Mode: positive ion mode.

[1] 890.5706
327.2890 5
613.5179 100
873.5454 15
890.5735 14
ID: Ion C46H85NO13P+, likely [M+NH4]+ of C46H81O13P; structure open. RT 327 s.
Peak assignments: 327.2890 = C20H39O3+ | 613.5179 = C40H69O4+ | 873.5454 = C46H82O13P+ (loss of NH3) | 890.5735 = C46H85NO13P+ (precursor)

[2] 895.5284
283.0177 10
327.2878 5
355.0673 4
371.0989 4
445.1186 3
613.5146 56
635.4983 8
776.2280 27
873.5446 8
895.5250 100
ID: Ion C46H81NaO13P+, likely [M+Na]+ of C46H81O13P; structure open. Likely class: Glycerophospholipids. RT 332 s.
Peak assignments: 283.0177 = C6H13NaO9P+ | 327.2878 = C20H39O3+ | 613.5146 = C38H70NaO4+ | 895.5250 = C46H81NaO13P+ (precursor)

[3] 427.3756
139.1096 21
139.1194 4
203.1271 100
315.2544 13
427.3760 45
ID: The ion is C26H51O4+. RT 337 s.
Chance of each structure for C26H50O4 [M+H]+: Dioctyl sebacate, CCCCCCCCOC(=O)CCCCCCCCC(=O)OCCCCCCCC, p=30% | bis (2ethylhexyl) sebacate, CCCCC(CC)COC(=O)CCCCCCCCC(=O)OCC(CC)CCCC, p=10% | other, p=60%
Peak assignments: 203.1271 = C10H19O4+ | 427.3760 = C26H51O4+ (precursor)

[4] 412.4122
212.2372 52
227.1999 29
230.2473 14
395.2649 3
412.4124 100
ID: Ion C26H54NO2+, likely [M+H]+ of C26H53NO2; structure open. Likely class: Fatty Acyls. RT 354 s.
Chance of each structure for C26H53NO2 [M+H]+: CCCCCCCCCCCCNCCOC(=O)CCCCCCCCCCC (in silico), p=14% | other, p=86%
Peak assignments: 212.2372 = C14H30N+ | 227.1999 = C14H27O2+ | 230.2473 = C14H32NO+ | 412.4124 = C26H54NO2+ (precursor)

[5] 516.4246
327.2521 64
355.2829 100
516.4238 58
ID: Ion C29H58NO6+, likely [M+NH4]+ of C29H54O6; structure open. RT 361 s.
Peak assignments: 327.2521 = C19H35O4+ | 355.2829 = C21H39O4+ | 516.4238 = C29H58NO6+ (precursor)

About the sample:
Sample: run type: pooled QC
Study: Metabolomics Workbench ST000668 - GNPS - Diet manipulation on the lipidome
Tags: Metabolomics Workbench, ST000668, MS analysis
Repository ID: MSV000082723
